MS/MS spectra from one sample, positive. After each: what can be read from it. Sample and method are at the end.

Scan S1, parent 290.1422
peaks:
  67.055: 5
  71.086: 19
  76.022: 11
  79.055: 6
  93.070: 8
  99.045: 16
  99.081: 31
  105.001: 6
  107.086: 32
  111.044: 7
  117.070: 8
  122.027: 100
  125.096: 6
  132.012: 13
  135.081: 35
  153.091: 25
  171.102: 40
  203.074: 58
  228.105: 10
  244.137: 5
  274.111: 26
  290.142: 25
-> Likely formula C13H23NO4S ([M+H]+, ion C13H24NO4S+). Class: Carboxylic acids and derivatives. Observed at 2.8 min.
Fragment ions: 67.055 C5H7+; 71.086 C5H11+; 76.022 C2H6NS+; 79.055 C6H7+; 93.070 C7H9+; 99.045 C5H7O2+; 99.081 C6H11O+; 105.001 C3H5O2S+; 107.086 C8H11+; 111.044 C6H7O2+; 117.070 C9H9+; 122.027 C3H8NO2S+; 125.096 C8H13O+; 132.012 C4H6NO2S+; 135.081 C9H11O+; 153.091 C9H13O2+; 171.102 C9H15O3+; 203.074 C9H15O3S+; 228.105 C11H18NO2S+; 244.137 C12H22NO2S+; 274.111 C12H20NO4S+; 290.142 C13H24NO4S+ (precursor)

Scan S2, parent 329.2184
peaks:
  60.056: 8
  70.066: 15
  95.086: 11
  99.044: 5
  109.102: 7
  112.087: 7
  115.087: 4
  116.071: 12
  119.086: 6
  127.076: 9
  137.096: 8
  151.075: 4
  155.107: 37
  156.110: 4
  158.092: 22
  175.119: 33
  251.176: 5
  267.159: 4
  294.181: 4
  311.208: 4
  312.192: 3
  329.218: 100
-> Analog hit: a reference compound | CCCC=CC(=O)NC(CCCNC(=N)N)C(=O)O | [M+H]+ | delta +58.0419 | +C3H6O. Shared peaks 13, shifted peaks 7. So [M+H]+ of C15H28N4O4. The link is tentative. Observed at 2.8 min.
Fragment ions: 70.066 C4H8N+; 112.087 C5H10N3+; 115.087 C5H11N2O+; 116.071 C5H10NO2+; 137.096 C9H13O+; 155.107 C9H15O2+; 158.092 C6H12N3O2+; 175.119 C6H15N4O2+; 251.176 C14H23N2O2+; 311.208 C15H27N4O3+; 312.192 C15H26N3O4+; 329.218 C15H29N4O4+ (precursor)

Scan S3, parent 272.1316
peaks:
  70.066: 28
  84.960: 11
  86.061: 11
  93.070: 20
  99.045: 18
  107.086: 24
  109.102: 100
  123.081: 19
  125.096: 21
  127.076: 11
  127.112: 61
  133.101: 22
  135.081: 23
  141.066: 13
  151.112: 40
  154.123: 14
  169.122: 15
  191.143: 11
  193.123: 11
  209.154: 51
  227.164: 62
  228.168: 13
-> Composition C13H22NO3S+; not identified further. This ion alone may not settle the call. Observed at 2.8 min.
Fragment ions: 70.066 C4H8N+; 86.061 C4H8NO+; 93.070 C7H9+; 99.045 C5H7O2+; 107.086 C8H11+; 109.102 C8H13+; 123.081 C8H11O+; 125.096 C8H13O+; 127.076 C7H11O2+; 127.112 C8H15O+; 133.101 C10H13+; 135.081 C9H11O+; 151.112 C10H15O+; 154.123 C9H16NO+; 169.122 C10H17O2+; 191.143 C13H19O+; 193.123 C12H17O2+; 209.154 C13H21O2+

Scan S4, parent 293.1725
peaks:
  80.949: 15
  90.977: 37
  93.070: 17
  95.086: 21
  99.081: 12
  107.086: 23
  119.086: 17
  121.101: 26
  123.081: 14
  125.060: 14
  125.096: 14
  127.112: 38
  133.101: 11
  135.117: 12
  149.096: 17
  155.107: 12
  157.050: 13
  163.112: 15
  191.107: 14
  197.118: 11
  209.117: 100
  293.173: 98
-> Composition C15H26NaO4+; not identified further. This ion alone may not settle the call. Observed at 3.6 min.
Fragment ions: 93.070 C7H9+; 95.086 C7H11+; 99.081 C6H11O+; 107.086 C8H11+; 119.086 C9H11+; 121.101 C9H13+; 123.081 C8H11O+; 125.060 C7H9O2+; 125.096 C8H13O+; 127.112 C8H15O+; 133.101 C10H13+; 135.117 C10H15+; 149.096 C10H13O+; 155.107 C9H15O2+; 157.050 C7H9O4+; 163.112 C11H15O+; 191.107 C12H15O2+; 197.118 C11H17O3+; 209.117 C12H17O3+; 293.173 C15H26NaO4+ (precursor)

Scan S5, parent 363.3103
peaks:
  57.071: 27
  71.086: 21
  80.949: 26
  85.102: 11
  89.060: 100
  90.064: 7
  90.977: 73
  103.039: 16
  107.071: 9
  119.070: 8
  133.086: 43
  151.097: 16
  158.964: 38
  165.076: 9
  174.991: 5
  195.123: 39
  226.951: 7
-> Likely formula C20H42O5 ([M+H]+, ion C20H43O5+). Class: Organooxygen compounds. Observed at 6.0 min.
Possible structures for C20H42O5 [M+H]+ (probability): 30% 3,6,9,12-Tetraoxatetracosan-1-ol, CCCCCCCCCCCCOCCOCCOCCOCCO; 3% 2-[2-[2-[2-(3-methylundecoxy)ethoxy]ethoxy]ethoxy]ethanol, CCCCCCCCC(C)CCOCCOCCOCCOCCO; 3% 2-[2-[2-(2-dodecan-2-yloxyethoxy)ethoxy]ethoxy]ethanol, CCCCCCCCCCC(C)OCCOCCOCCOCCO; 64% none of these
Fragment ions: 57.071 C4H9+; 71.086 C5H11+; 85.102 C6H13+; 103.039 C4H7O3+; 107.071 C4H11O3+; 119.070 C5H11O3+; 151.097 C6H15O4+; 165.076 C6H13O5+; 195.123 C8H19O5+

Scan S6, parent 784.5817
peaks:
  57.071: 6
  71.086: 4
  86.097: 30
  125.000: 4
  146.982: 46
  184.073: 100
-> Composition C42H84NNaO8P+; not identified further. Class: Glycerophospholipids. Observed at 8.3 min.
Fragment ions: 57.071 C4H9+; 71.086 C5H11+; 86.097 C5H12N+; 146.982 C2H5NaO4P+

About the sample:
Species: Homo sapiens
MS platform: Q Exactive
Study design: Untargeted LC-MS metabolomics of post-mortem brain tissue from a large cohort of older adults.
This injection: material: brain tissue
Project: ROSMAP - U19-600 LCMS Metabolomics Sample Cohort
